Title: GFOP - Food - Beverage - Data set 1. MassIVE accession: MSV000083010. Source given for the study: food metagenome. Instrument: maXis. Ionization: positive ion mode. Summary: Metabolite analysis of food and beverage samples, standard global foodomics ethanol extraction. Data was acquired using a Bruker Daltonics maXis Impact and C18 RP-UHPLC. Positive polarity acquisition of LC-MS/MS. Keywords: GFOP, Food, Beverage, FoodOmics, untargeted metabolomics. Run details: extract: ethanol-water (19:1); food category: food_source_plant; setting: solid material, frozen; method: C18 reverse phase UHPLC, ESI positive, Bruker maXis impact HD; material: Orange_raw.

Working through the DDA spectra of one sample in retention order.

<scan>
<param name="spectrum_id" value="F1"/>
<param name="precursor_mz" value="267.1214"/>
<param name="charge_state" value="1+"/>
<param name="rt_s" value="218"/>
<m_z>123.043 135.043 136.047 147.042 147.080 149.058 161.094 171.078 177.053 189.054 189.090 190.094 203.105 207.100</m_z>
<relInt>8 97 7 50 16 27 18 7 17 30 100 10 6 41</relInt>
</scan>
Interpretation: C14H19O5+; most likely C14H18O5 as [M+H]+. No structure assigned. Class: Coumarans.
Chance of each structure for C14H18O5 [M+H]+: CC(C)(O)C1Cc2c(ccc(CCC(=O)O)c2O)O1, p=0.33; CC1(C)Oc2cc(O)c(CCC(=O)O)cc2CC1O, p=0.08; CC(C)(O)C1Cc2ccc(CCC(=O)O)c(O)c2O1, p=0.05; CC(C)(O)C1Cc2cc(CCC(=O)O)c(O)cc2O1 (in silico), p=0.04; other, p=0.50
Peak assignments: 123.043: C7H7O2+; 135.043: C8H7O2+; 147.042: C9H7O2+; 147.080: C10H11O+; 149.058: C9H9O2+; 161.094: C11H13O+; 171.078: C12H11O+ (loss of C2H8O4); 177.053: C10H9O3+ (loss of C4H10O2); 189.054: C11H9O3+ (loss of C3H10O2); 189.090: C12H13O2+ (loss of C2H6O3); 203.105: C13H15O2+ (loss of CH2O2 + H2O); 207.100: C12H15O3+ (loss of C2H4O2)

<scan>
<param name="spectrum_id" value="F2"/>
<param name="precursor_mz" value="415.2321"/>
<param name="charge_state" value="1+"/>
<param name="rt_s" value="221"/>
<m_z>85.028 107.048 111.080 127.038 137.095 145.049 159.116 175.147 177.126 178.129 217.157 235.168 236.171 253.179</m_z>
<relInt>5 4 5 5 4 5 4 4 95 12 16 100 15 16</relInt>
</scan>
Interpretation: Level 3: related to the [M+H-H2O]+ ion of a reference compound, CC(=O)CCC1=C(C)C(OC2OC(CO)C(O)C(O)C2O)C(O)CC1(C)C, with +C2H4O (+44.0262 Da). That gives C21H35O8+. The link is tentative.
Peak assignments: 85.028: C4H5O2+; 111.080: C7H11O+; 127.038: C6H7O3+; 137.095: C9H13O+; 145.049: C6H9O4+; 177.126: C12H17O+; 217.157: C15H21O+; 235.168: C15H23O2+; 253.179: C15H25O3+

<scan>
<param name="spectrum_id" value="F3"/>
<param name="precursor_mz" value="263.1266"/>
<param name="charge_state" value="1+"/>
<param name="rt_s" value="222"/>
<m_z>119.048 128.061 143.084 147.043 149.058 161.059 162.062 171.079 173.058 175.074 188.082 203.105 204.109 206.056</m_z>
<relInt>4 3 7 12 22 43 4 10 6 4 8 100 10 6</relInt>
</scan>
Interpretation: Composition C15H19O4+; not identified further.
Peak assignments: 143.084: C11H11+; 147.043: C9H7O2+; 149.058: C9H9O2+; 161.059: C10H9O2+; 171.079: C12H11O+ (loss of C3H8O3); 173.058: C11H9O2+ (loss of C4H10O2); 203.105: C13H15O2+ (loss of C2H4O2)

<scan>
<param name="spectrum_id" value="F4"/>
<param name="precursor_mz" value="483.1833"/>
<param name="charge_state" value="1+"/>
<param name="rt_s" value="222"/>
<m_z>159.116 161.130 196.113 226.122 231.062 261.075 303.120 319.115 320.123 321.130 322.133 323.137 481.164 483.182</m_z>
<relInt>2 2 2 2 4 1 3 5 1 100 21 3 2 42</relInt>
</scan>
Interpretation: C21H32NaO11+; most likely C21H32O11 as [M+Na]+. No structure assigned.
Peak assignments: 319.115: C15H20NaO6+; 321.130: C15H22NaO6+; 483.182: precursor

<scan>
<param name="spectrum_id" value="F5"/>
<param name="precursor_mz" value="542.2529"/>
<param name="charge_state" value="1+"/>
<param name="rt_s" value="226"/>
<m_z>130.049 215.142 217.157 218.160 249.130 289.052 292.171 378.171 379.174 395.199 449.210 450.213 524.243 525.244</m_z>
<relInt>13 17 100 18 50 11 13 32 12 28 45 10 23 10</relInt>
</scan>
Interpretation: C25H40N3O8S+; most likely C25H39N3O8S as [M+H]+. No structure assigned.
Peak assignments: 130.049: C5H8NO3+; 215.142: C15H19O+; 217.157: C15H21O+; 289.052: C15H13O4S+; 378.171: C20H28NO4S+; 395.199: C20H31N2O4S+; 524.243: C25H38N3O7S+ (loss of H2O)

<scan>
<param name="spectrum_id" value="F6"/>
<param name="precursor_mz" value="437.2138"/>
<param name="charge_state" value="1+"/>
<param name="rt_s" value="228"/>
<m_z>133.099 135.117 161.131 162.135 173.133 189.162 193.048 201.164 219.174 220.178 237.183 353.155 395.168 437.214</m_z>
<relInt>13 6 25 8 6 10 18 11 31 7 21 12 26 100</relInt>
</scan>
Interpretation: C21H34NaO8+; most likely C21H34O8 as [M+Na]+. No structure assigned. This ion alone may not settle the call.
Peak assignments: 133.099: C10H13+; 135.117: C10H15+; 161.131: C12H17+; 173.133: C13H17+; 189.162: C14H21+; 193.048: C10H9O4+; 201.164: C15H21+; 219.174: C15H23O+; 237.183: C15H25O2+; 395.168: C18H28NaO8+ (loss of C3H6); 437.214: precursor

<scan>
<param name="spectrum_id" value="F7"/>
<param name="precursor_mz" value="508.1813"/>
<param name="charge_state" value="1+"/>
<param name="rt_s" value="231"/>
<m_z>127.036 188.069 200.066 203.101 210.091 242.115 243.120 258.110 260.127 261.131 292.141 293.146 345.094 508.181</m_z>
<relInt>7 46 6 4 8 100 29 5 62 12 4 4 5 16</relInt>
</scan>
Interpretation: C24H30NO11+; most likely C24H29NO11 as [M+H]+. No structure assigned. Class: Quinolines and derivatives.
Chance of each structure for C24H29NO11 [M+H]+: COc1c2c(nc3ccccc13)OC(C(C)(C)OC1OC(COC(=O)CC(=O)O)C(O)C(O)C1O)C2 (in silico), p=0.09; COc1c2c(nc3ccccc13)OC(C)(C)C(OC1OC(COC(=O)CC(=O)O)C(O)C(O)C1O)C2 (in silico), p=0.06; other, p=0.85
Peak assignments: 188.069: C11H10NO2+; 210.091: C14H12NO+; 242.115: C15H16NO2+; 258.110: C15H16NO3+; 260.127: C15H18NO3+; 345.094: C18H17O7+; 508.181: precursor

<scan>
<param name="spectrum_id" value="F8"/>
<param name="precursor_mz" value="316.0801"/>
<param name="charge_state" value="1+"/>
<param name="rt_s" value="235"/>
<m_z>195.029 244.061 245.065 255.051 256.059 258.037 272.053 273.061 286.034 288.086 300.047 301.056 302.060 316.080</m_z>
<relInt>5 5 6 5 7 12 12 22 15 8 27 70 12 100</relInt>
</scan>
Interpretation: C16H14NO6+; most likely C16H13NO6 as [M+H]+. No structure assigned.
Peak assignments: 195.029: C9H7O5+; 244.061: C13H10NO4+ (loss of C3H4O2); 256.059: C14H10NO4+ (loss of C2H4O2); 258.037: C13H8NO5+ (loss of C3H6O); 272.053: C14H10NO5+ (loss of C2H4O); 286.034: C14H8NO6+ (loss of C2H6); 288.086: C15H14NO5+ (loss of CO); 300.047: C15H10NO6+ (loss of CH4); 316.080: precursor

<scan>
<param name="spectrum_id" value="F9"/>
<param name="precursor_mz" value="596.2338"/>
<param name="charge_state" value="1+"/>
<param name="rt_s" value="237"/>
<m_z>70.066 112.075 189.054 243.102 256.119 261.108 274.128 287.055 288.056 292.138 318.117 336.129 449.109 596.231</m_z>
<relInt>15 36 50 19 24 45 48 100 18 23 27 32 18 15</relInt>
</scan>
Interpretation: C28H38NO13+; most likely C28H37NO13 as [M+H]+. No structure assigned.
Peak assignments: 70.066: C4H8N+; 112.075: C6H10NO+; 189.054: C11H9O3+; 261.108: C15H17O4+; 274.128: C12H20NO6+; 287.055: C15H11O6+; 292.138: C12H22NO7+; 318.117: C13H20NO8+; 336.129: C13H22NO9+; 449.109: C21H21O11+; 596.231: precursor

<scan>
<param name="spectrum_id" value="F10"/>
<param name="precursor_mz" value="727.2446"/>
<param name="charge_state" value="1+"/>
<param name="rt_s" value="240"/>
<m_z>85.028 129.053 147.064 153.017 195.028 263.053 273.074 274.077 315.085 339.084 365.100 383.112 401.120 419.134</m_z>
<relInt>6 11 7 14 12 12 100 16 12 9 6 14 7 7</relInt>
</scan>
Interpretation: C33H43O18+; most likely C33H42O18 as [M+H]+. No structure assigned.
Chance of each structure for C33H42O18 [M+H]+: Naringin 6''-rhamnoside, CC1OC(OCC2OC(Oc3cc(O)c4c(c3)OC(c3ccc(O)cc3)CC4=O)C(OC3OC(C)C(O)C(O)C3O)C(O)C2O)C(O)C(O)C1O, p=0.16; CC1OC(OC2C(OC3C(Oc4cc(O)c5c(c4)OC(c4ccc(O)cc4)CC5=O)OC(CO)C(O)C3O)OC(C)C(O)C2O)C(O)C(O)C1O (in silico), p=0.04; other, p=0.80
Peak assignments: 85.028: C4H5O2+; 129.053: C6H9O3+; 147.064: C6H11O4+; 153.017: C7H5O4+; 195.028: C9H7O5+; 263.053: C13H11O6+; 273.074: C15H13O5+; 315.085: C17H15O6+; 339.084: C19H15O6+; 365.100: C21H17O6+; 383.112: C21H19O7+; 401.120: C21H21O8+

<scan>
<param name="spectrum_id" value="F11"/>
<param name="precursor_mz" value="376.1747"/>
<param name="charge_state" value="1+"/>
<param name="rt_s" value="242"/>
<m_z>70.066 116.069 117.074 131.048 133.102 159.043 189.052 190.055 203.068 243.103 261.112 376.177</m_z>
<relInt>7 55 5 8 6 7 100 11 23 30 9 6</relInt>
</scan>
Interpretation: C20H26NO6+; most likely C20H25NO6 as [M+H]+. No structure assigned.
Peak assignments: 116.069: C5H10NO2+; 131.048: C9H7O+; 159.043: C10H7O2+; 189.052: C11H9O3+; 203.068: C12H11O3+; 261.112: C15H17O4+; 376.177: precursor

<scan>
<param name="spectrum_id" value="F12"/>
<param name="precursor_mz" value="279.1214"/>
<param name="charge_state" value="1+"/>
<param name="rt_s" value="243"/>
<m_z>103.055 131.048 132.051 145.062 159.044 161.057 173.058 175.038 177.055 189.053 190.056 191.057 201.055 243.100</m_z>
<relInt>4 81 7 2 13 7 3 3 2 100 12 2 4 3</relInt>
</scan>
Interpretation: Putatively Meranzin (C15H18O5, [M+H]+): COc1ccc2ccc(=O)oc2c1CC(O)C(C)(C)O No standard was run, so an isomer is possible.
Peak assignments: 131.048: C9H7O+; 159.044: C10H7O2+; 173.058: C11H9O2+; 175.038: C10H7O3+; 177.055: C10H9O3+; 189.053: C11H9O3+ (loss of C4H10O2); 243.100: C15H15O3+ (loss of 2 H2O)

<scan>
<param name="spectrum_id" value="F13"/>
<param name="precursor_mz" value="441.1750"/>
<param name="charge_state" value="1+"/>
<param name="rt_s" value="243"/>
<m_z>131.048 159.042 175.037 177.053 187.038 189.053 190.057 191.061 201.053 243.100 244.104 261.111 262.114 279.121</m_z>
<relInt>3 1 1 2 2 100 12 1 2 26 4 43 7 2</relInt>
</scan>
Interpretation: C21H29O10+; most likely C21H28O10 as [M+H]+. No structure assigned.
Chance of each structure for C21H28O10 [M+H]+: COc1ccc2ccc(=O)oc2c1CC(O)C(C)(C)OC1OC(CO)C(O)C(O)C1O, p=0.33; other, p=0.67
Peak assignments: 189.053: C11H9O3+; 243.100: C15H15O3+; 261.111: C15H17O4+

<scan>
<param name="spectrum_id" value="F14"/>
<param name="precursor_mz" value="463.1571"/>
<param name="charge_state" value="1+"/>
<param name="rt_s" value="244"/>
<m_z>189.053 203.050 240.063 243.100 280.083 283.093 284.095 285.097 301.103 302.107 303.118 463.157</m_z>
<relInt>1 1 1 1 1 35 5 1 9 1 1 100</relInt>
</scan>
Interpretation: C21H28NaO10+; most likely C21H28O10 as [M+Na]+. No structure assigned.
Chance of each structure for C21H28O10 [M+Na]+: COc1ccc2ccc(=O)oc2c1CC(O)C(C)(C)OC1OC(CO)C(O)C(O)C1O, p=0.18; other, p=0.82
Peak assignments: 283.093: C15H16NaO4+; 301.103: C15H18NaO5+; 463.157: precursor

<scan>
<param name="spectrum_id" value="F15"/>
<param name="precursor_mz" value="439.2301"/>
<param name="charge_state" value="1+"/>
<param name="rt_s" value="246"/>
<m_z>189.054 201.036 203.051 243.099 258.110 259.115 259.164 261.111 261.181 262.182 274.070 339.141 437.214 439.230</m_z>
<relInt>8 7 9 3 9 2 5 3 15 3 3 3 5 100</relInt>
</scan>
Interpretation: C21H36NaO8+; most likely C21H36O8 as [M+Na]+. No structure assigned.
Peak assignments: 189.054: C11H9O3+; 201.036: C6H10NaO6+; 203.051: C6H12NaO6+; 259.164: C15H24NaO2+; 339.141: C15H24NaO7+; 439.230: precursor

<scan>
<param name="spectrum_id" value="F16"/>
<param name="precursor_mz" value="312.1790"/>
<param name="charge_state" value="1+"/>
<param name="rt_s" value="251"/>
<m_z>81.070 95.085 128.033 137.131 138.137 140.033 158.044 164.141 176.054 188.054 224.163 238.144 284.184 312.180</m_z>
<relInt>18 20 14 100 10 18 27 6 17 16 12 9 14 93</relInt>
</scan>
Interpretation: C16H26NO5+; most likely C16H25NO5 as [M+H]+. No structure assigned.
Peak assignments: 81.070: C6H9+; 95.085: C7H11+; 128.033: C5H6NO3+; 137.131: C10H17+; 140.033: C6H6NO3+; 158.044: C6H8NO4+; 164.141: C11H18N+; 176.054: C6H10NO5+; 188.054: C7H10NO5+; 224.163: C13H22NO2+ (loss of C3H4O3); 238.144: C13H20NO3+ (loss of C3H6O2); 284.184: C15H26NO4+ (loss of CO); 312.180: precursor

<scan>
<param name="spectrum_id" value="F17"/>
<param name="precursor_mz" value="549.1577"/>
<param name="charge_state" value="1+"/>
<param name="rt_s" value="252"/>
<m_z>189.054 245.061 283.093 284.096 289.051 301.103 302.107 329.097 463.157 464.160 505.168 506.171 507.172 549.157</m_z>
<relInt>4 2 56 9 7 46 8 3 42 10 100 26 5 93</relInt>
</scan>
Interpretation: C24H30NaO13+; most likely C24H30O13 as [M+Na]+. No structure assigned.
Peak assignments: 189.054: C11H9O3+; 505.168: C23H30NaO11+ (loss of CO2); 549.157: precursor

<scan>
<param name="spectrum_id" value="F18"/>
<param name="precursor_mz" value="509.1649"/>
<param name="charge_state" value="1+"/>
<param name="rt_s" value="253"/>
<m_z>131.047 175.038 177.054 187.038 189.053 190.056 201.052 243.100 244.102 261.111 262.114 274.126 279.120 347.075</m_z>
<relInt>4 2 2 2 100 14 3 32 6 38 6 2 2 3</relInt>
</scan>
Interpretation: Composition C24H29O12+; not identified further.
Peak assignments: 131.047: C9H7O+; 189.053: C11H9O3+; 243.100: C15H15O3+; 261.111: C15H17O4+

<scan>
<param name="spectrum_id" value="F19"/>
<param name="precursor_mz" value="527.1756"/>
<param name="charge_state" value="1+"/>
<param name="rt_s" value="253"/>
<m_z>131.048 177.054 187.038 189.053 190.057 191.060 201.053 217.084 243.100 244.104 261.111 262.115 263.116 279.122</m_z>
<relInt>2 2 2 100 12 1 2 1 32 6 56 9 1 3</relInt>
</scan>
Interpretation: Composition C24H31O13+; not identified further.
Peak assignments: 189.053: C11H9O3+; 243.100: C15H15O3+; 261.111: C15H17O4+

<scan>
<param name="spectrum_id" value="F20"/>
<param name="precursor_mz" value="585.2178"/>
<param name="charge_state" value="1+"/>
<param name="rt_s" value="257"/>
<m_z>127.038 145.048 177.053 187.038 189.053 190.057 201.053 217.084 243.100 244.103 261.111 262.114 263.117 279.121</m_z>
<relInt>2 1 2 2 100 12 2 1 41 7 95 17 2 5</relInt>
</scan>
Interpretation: Composition C27H37O14+; not identified further.
Peak assignments: 189.053: C11H9O3+; 243.100: C15H15O3+; 261.111: C15H17O4+; 279.121: C15H19O5+
